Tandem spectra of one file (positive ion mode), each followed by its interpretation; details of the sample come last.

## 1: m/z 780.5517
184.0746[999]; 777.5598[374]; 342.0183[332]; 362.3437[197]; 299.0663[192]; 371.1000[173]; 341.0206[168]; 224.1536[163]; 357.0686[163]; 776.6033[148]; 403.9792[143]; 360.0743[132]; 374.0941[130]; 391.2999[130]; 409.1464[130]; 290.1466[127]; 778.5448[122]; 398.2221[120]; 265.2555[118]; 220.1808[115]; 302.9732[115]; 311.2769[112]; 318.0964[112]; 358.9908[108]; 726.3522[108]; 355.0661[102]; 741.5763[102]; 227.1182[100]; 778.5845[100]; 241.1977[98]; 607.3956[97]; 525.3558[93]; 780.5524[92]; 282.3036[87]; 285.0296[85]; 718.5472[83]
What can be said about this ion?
[M+H]+ of PC 36:5, C44H78NO8P (rule-based lipid annotation). Sum composition; the individual chains are not resolved. Eluted at 653 s.
Peak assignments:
  184.0746: C12H10NO+
  285.0296: C15H10O4P+
  299.0663: C13H16O6P+
  391.2999: C28H39O+
  525.3558: C26H54O8P+
  780.5524: precursor

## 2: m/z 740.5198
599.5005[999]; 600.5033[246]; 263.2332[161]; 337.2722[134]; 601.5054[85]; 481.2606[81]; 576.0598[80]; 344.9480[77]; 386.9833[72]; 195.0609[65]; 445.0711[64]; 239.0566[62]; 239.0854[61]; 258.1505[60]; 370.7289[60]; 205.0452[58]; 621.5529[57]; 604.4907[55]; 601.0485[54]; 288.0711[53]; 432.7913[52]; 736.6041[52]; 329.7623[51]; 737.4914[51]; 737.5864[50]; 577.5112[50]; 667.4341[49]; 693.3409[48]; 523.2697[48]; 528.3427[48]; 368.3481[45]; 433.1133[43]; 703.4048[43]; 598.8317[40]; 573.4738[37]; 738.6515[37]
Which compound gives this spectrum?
phosphatidylethanolamine; PE 36:4; C41H74NO8P; [M+H]+. Eluted at 725 s.
Peak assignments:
  239.0854: C19H11+
  337.2722: C21H37O3+
  528.3427: C28H51NO6P+
  599.5005: C39H67O4+
  667.4341: C37H64O8P+ loss of C4H11N

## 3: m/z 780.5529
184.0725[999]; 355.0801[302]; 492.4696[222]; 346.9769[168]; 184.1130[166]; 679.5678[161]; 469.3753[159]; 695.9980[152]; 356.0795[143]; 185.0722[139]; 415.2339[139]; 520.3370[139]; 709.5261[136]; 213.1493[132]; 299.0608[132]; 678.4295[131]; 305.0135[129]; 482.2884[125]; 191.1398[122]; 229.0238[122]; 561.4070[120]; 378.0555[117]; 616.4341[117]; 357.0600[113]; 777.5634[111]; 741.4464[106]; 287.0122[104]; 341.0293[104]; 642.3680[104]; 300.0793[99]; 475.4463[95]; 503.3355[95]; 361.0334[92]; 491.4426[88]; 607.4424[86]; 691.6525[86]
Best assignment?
Level 3: PC 36:5 | C44H78NO8P | [M+H]+. Sum composition; the individual chains are not resolved. Eluted at 641 s.
Peak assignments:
  184.0725: C5H15NO4P+
  213.1493: C12H21O3+
  482.2884: C22H45NO8P+
  520.3370: C26H51NO7P+
  561.4070: C34H58O4P+
  616.4341: C33H63NO7P+
  679.5678: C41H78NO4P+•

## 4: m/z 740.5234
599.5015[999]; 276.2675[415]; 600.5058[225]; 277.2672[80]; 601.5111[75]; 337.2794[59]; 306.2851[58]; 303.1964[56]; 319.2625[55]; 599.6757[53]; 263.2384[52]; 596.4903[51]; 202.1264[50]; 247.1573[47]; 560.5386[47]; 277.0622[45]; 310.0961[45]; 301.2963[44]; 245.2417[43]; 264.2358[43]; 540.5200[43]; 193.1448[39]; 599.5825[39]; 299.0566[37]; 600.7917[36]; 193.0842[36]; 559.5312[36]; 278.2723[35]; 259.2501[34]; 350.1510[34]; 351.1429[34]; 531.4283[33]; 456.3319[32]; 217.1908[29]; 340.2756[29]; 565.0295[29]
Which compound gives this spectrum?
phosphatidylethanolamine; PE 36:4; C41H74NO8P; [M+H]+. Sum composition; the individual chains are not resolved. Eluted at 613 s.
Peak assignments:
  276.2675: C19H34N+
  277.0622: C14H14O4P+
  303.1964: C19H27O3+
  319.2625: C21H35O2+
  560.5386: C37H70NO2+
  599.5015: C39H67O4+

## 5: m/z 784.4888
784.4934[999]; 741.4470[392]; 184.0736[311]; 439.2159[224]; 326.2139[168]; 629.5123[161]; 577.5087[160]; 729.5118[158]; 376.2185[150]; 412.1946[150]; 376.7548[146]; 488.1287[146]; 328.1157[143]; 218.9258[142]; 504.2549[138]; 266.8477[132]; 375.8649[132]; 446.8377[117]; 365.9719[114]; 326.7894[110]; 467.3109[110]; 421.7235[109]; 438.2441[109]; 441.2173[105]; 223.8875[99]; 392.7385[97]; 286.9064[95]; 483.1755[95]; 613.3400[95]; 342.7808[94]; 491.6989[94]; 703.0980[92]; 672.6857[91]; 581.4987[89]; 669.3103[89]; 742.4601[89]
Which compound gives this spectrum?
Level 4: C45H71NO8P+. Eluted at 726 s.
Peak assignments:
  184.0736: C5H15NO4P+
  328.1157: C11H23NO8P+
  441.2173: C26H34O4P+
  467.3109: C23H48O7P+
  741.4470: C43H66O8P+ loss of C2H5N
  784.4934: precursor

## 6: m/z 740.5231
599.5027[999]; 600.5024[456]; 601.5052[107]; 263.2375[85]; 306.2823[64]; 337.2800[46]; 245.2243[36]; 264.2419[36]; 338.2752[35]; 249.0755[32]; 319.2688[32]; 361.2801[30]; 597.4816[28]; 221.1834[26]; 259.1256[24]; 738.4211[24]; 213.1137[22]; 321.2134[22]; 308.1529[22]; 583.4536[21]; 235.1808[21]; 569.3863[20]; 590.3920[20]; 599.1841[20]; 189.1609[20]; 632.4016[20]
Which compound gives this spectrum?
PE 36:4, C41H74NO8P, [M+H]+; phosphatidylethanolamine by its class-specific fragments. Eluted at 616 s.
Peak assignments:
  263.2375: C18H31O+
  599.5027: C39H67O4+

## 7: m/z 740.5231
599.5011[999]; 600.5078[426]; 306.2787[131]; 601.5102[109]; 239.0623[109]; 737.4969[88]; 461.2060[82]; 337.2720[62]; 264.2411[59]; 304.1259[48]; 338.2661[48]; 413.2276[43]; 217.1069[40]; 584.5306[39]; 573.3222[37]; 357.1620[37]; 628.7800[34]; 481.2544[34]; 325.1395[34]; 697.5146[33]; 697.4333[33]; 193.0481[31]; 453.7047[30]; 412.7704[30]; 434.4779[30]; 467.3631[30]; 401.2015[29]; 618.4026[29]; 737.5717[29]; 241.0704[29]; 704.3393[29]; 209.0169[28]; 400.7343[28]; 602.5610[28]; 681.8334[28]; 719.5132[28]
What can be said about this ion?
Level 3: PE 36:4 | C41H74NO8P | [M+H]+. Only the total of carbons and double bonds is known. Eluted at 725 s.
Peak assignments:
  306.2787: C20H36NO+
  337.2720: C21H37O3+
  413.2276: C18H38O8P+
  599.5011: C39H67O4+
  600.5078: C39H68O4+•

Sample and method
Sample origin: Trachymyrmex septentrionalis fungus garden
MS platform: maXis
Extract: dichloromethane/methanol
Material: fungus garden
Method: C18 reversed phase, ESI, maXis Q-TOF
Study: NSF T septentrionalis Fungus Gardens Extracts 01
